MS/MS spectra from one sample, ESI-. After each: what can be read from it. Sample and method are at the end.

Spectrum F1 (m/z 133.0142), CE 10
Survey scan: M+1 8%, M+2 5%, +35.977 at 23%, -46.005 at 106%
**very strong** 75.0089 [C2H3O3- (C2H2O2 lost)]
**medium** 89.0245 [C3H5O3- (CO2 lost)], 108.0324
**weak** 59.0140 [C2H3O2- (C2H2O3 lost)], 66.0101, 71.0042, 93.0213, 117.0094, 117.0198
Interpretation: Composition C4H5O5-; not identified further. Estimated probability 1.00. Observed at 5.1 min.

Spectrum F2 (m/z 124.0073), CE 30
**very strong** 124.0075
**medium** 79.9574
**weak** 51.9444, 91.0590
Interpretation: C2H6NO3S-; most likely C2H7NO3S as [M-H]-. No structure assigned. Estimated probability 0.98. Observed at 5.1 min.
Possible structures for C2H7NO3S [M-H]- (probability): 0.48 Taurine, NCCS(=O)(=O)O | 0.04 dimethylsulfamic acid, CN(C)S(=O)(=O)O | 0.48 something else

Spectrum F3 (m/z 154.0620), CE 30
**very strong** 154.0624 [C6H8N3O2- precursor]
**medium** 93.0461 [C5H5N2- (CH3NO2 lost)], 112.0514 [C4H6N3O- (C2H2O lost)], 137.0360 [C6H5N2O2- (NH3 lost)]
**weak** 51.9566, 72.0093 [C2H2NO2- (C4H6N2 lost)], 110.9047, 112.8834
Interpretation: Composition C6H8N3O2-; not identified further. Estimated probability 1.00. Observed at 5.2 min.

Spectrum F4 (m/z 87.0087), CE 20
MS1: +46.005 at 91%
**very strong** 87.0087 [C3H3O3- precursor]
**weak** 59.0136 [C2H3O2- (CO lost)], 72.9931 [C2HO3- (CH2 lost)]
Interpretation: C3H3O3-; most likely C3H4O3 as [M-H]-. No structure assigned. Estimated probability 0.98. Observed at 5.2 min.
Possible structures for C3H4O3 [M-H]- (probability): 0.13 Glycidic acid, O=C(O)C1CO1 | 0.08 Pyruvic acid, CC(=O)C(=O)O | 0.79 something else

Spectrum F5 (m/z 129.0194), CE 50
**very strong** 85.0296 [C4H5O2- (CO2 lost)]
**strong** 57.0345 [C3H5O- (C2O3 lost)], 67.0189 [C4H3O- (CH2O3 lost)], 101.0244 [C4H5O3- (CO lost)]
**medium** 55.0190 [C3H3O- (C2H2O3 lost)]
**weak** 71.0139 [C3H3O2- (C2H2O2 lost)], 72.9932 [C2HO3- (C3H4O lost)], 73.0295 [C3H5O2- (C2O2 lost)], 83.0331
Interpretation: Composition C5H5O4-; not identified further. Estimated probability 1.00. Observed at 5.2 min.

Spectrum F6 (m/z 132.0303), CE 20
**very strong** 88.0404 [C3H6NO2- (CO2 lost)], 132.0303 [C4H6NO4- precursor]
**medium** 115.0038 [C4H3O4- (NH3 lost)]
**weak** 71.0139 [C3H3O2- (CH3NO2 lost)], 114.0197 [C4H4NO3- (H2O lost)]
Interpretation: Composition C4H6NO4-; not identified further. Likely class: Carboxylic acids and derivatives. Estimated probability 1.00. Observed at 5.2 min.

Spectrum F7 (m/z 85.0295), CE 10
**very strong** 85.0296 [C4H5O2- precursor]
**medium** 55.0189 [C3H3O- (CH2O lost)], 57.0346 [C3H5O- (CO lost)]
**weak** 51.0623, 57.9935
Interpretation: C4H5O2-; most likely C4H6O2 as [M-H]-. No structure assigned. Estimated probability 0.97. Observed at 5.2 min.
Possible structures for C4H6O2 [M-H]- (probability): 0.32 Methacrylic acid, C=C(C)C(=O)O | 0.14 Crotonic acid, CC=CC(=O)O | 0.54 something else

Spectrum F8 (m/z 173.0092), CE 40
**very strong** 111.0089 [C5H3O3- (CH2O3 lost)]
**strong** 154.9479
**medium** 67.0191 [C4H3O- (C2H2O5 lost)], 71.0141 [C3H3O2- (C3H2O4 lost)], 85.0295 [C4H5O2- (C2O4 lost)], 104.1401, 142.9993 [C5H3O5- (CH2O lost)], 168.0124
Interpretation: C6H5O6-; most likely C6H6O6 as [M-H]-. No structure assigned. Likely class: Carboxylic acids and derivatives. Estimated probability 0.93. Observed at 5.2 min.
Possible structures (probability): 0.30 Aconitic acid, O=C(O)C=C(CC(=O)O)C(=O)O as [M-H]- | 0.06 Citric acid, O=C(O)CC(O)(CC(=O)O)C(=O)O as [M-H-H2O]- | 0.04 4-hydroxy-2,6-dioxooxane-4-carboxylic acid, O=C1CC(O)(C(=O)O)CC(=O)O1 as [M-H]- (in silico) | 0.04 3,4-dihydroxyhexa-2,4-dienedioic acid, O=C(O)C=C(O)C(O)=CC(=O)O as [M-H]- | 0.04 5-oxooxolane-2,3-dicarboxylic acid, O=C1CC(C(=O)O)C(C(=O)O)O1 as [M-H]- | 0.52 something else

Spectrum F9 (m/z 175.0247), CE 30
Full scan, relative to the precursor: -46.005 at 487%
**very strong** 87.0089 [C3H3O3- (C3H4O3 lost)], 115.0039 [C4H3O4- (C2H4O2 lost)]
**strong** 59.0140 [C2H3O2- (C4H4O4 lost)], 175.0251 [C6H7O6- precursor]
**medium** 71.0142 [C3H3O2- (C3H4O4 lost)], 78.9594
**weak** 76.9205, 83.0136 [C4H3O2- (C2H4O4 lost)], 113.0247 [C5H5O3- (CH2O3 lost)]
Interpretation: Ascorbic acid, C6H8O6, [M-H]-, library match (level 2). SMILES O=C1OC(C(O)CO)C(O)=C1O Could also be OCC(O)c1oc(O)c(O)c1O. Belongs to Dihydrofurans. Observed at 5.2 min.

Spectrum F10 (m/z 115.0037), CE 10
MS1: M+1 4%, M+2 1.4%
**very strong** 71.0138 [C3H3O2- (CO2 lost)]
**strong** 115.0037 [C4H3O4- precursor]
Interpretation: C4H3O4-; most likely C4H4O4 as [M-H]-. No structure assigned. Estimated probability 0.99. Observed at 5.2 min.
Possible structures for C4H4O4 [M-H]- (probability): 0.41 Fumaric acid, O=C(O)C=CC(=O)O | 0.59 something else

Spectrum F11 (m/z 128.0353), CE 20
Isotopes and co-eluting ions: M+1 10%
**very strong** 128.0355 [C5H6NO3- precursor]
**weak** 57.0347 [C3H5O- (C2HNO2 lost)], 65.8935, 85.0294 [C4H5O2- (HNCO lost)]
Interpretation: Composition C5H6NO3-; not identified further. Estimated probability 1.00. Observed at 5.3 min.

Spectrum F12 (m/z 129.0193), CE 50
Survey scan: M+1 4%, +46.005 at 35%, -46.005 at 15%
**very strong** 57.0347 [C3H5O- (C2O3 lost)], 67.0189 [C4H3O- (CH2O3 lost)], 85.0294 [C4H5O2- (CO2 lost)]
**strong** 55.0191 [C3H3O- (C2H2O3 lost)], 129.0194 [C5H5O4- precursor]
**medium** 71.0141 [C3H3O2- (C2H2O2 lost)], 72.9931 [C2HO3- (C3H4O lost)], 73.0299 [C3H5O2- (C2O2 lost)], 87.0092 [C3H3O3- (C2H2O lost)], 111.0090 [C5H3O3- (H2O lost)], 118.9563
Interpretation: Composition C5H5O4-; not identified further. Estimated probability 1.00. Observed at 5.3 min.

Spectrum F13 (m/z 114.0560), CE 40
**very strong** 71.0140 [C3H3O2- (C2H5N lost)]
**strong** 72.0090 [C2H2NO2- (C3H6 lost)], 114.0563 [C5H8NO2- precursor]
**medium** 70.0300 [C3H4NO- (C2H4O lost)], 97.9316
Interpretation: Composition C5H8NO2-; not identified further. Estimated probability 0.99. Observed at 5.3 min.

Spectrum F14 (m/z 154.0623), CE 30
**very strong** 154.0625 [C6H8N3O2- precursor]
**strong** 71.0139 [C3H3O2- (C3H5N3 lost)]
**medium** 72.0093 [C2H2NO2- (C4H6N2 lost)], 93.0464 [C5H5N2- (CH3NO2 lost)], 112.0523 [C4H6N3O- (C2H2O lost)], 137.0360 [C6H5N2O2- (NH3 lost)]
**weak** 81.0462 [C4H5N2- (C2H3NO2 lost)], 136.0022, 139.0402, 143.9084
Interpretation: Composition C6H8N3O2-; not identified further. Likely class: Carboxylic acids and derivatives. Estimated probability 1.00. Observed at 5.3 min.

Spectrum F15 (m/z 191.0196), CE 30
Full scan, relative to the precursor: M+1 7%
**very strong** 111.0089 [C5H3O3- (CH4O4 lost)]
**strong** 87.0088 [C3H3O3- (C3H4O4 lost)]
**medium** 85.0296 [C4H5O2- (C2H2O5 lost)], 191.0199 [C6H7O7- precursor]
**weak** 57.0346 [C3H5O- (C3H2O6 lost)], 129.0195 [C5H5O4- (CH2O3 lost)]
Interpretation: Citric acid, C6H8O7, [M-H]-, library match (level 2). SMILES O=C(O)CC(O)(CC(=O)O)C(=O)O. Compound class: Organic acids and derivatives / Carboxylic acids and derivatives. Observed at 5.3 min.

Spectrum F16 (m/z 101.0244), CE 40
**very strong** 55.0191 [C3H3O- (CH2O2 lost)]
**strong** 73.0295 [C3H5O2- (CO lost)], 101.0248 [C4H5O3- precursor]
Interpretation: Composition C4H5O3-; not identified further. Estimated probability 1.00. Observed at 5.3 min.

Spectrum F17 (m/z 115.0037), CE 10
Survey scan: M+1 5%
**very strong** 71.0140 [C3H3O2- (CO2 lost)]
**strong** 115.0039 [C4H3O4- precursor]
**weak** 72.0174
Interpretation: Composition C4H3O4-; not identified further. Estimated probability 1.00. Observed at 5.3 min.

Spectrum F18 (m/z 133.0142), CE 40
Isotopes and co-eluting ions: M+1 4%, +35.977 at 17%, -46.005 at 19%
**very strong** 115.0038 [C4H3O4- (H2O lost)]
**strong** 71.0139 [C3H3O2- (CH2O3 lost)], 133.0146 [C4H5O5- precursor]
**medium** 72.9931 [C2HO3- (C2H4O2 lost)], 89.0436
**weak** 89.0244 [C3H5O3- (CO2 lost)]
Interpretation: Composition C4H5O5-; not identified further. Likely class: Hydroxy acids and derivatives. Estimated probability 1.00. Observed at 5.3 min.

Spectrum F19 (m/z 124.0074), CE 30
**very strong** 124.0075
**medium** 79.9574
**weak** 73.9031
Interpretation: C2H6NO3S-; most likely C2H7NO3S as [M-H]-. No structure assigned. Estimated probability 0.97. Observed at 5.3 min.
Possible structures for C2H7NO3S [M-H]- (probability): 0.30 Taurine, NCCS(=O)(=O)O | 0.70 something else

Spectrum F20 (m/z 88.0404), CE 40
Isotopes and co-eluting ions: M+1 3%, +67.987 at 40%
**very strong** 88.0406 [C3H6NO2- precursor]
**weak** 59.0141 [C2H3O2- (CH3N lost)], 69.9776, 70.9806
Interpretation: Composition C3H6NO2-; not identified further. May be an in-source fragment. Estimated probability 1.00. Observed at 5.3 min.

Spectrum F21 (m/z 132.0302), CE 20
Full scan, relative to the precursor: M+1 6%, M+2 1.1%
**very strong** 88.0404 [C3H6NO2- (CO2 lost)], 132.0303 [C4H6NO4- precursor]
**medium** 115.0038 [C4H3O4- (NH3 lost)]
**weak** 71.0139 [C3H3O2- (CH3NO2 lost)], 114.0197 [C4H4NO3- (H2O lost)]
Interpretation: Aspartic acid, NC(CC(=O)O)C(=O)O; C4H7NO4, [M-H]-. No standard was run. Likely class: Carboxylic acids and derivatives. Estimated probability 0.97. Observed at 5.3 min.
Possible structures for C4H7NO4 [M-H]- (probability): 0.97 Aspartic acid, NC(CC(=O)O)C(=O)O | 0.03 something else

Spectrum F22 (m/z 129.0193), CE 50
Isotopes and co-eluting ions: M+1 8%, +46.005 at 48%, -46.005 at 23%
**very strong** 57.0347 [C3H5O- (C2O3 lost)], 67.0190 [C4H3O- (CH2O3 lost)], 85.0293 [C4H5O2- (CO2 lost)]
**medium** 55.0191 [C3H3O- (C2H2O3 lost)], 58.0301, 88.0406, 129.0195 [C5H5O4- precursor]
Interpretation: Composition C5H5O4-; not identified further. Estimated probability 1.00. Observed at 5.4 min.

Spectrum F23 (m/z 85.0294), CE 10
**very strong** 85.0296 [C4H5O2- precursor]
**medium** 55.0190 [C3H3O- (CH2O lost)], 57.0345 [C3H5O- (CO lost)], 57.9933
Interpretation: Composition C4H5O2-; not identified further. May be an in-source fragment. Estimated probability 1.00. Observed at 5.4 min.

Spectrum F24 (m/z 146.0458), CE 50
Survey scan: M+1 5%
**very strong** 102.0562 [C4H8NO2- (CO2 lost)]
**strong** 128.0355 [C5H6NO3- (H2O lost)], 146.0463 [C5H8NO4- precursor]
**weak** 66.0099
Interpretation: Composition C5H8NO4-; not identified further. Likely class: Carboxylic acids and derivatives. Estimated probability 1.00. Observed at 5.4 min.

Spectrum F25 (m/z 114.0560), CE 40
**very strong** 114.0560 [C5H8NO2- precursor]
**medium** 71.0140 [C3H3O2- (C2H5N lost)], 72.0092 [C2H2NO2- (C3H6 lost)], 97.9312
**weak** 58.9854, 101.0180
Interpretation: Composition C5H8NO2-; not identified further. Estimated probability 0.98. Observed at 5.4 min.

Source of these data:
MS platform: Thermo Orbitrap Exploris 120
Run type: pooled QC
Sample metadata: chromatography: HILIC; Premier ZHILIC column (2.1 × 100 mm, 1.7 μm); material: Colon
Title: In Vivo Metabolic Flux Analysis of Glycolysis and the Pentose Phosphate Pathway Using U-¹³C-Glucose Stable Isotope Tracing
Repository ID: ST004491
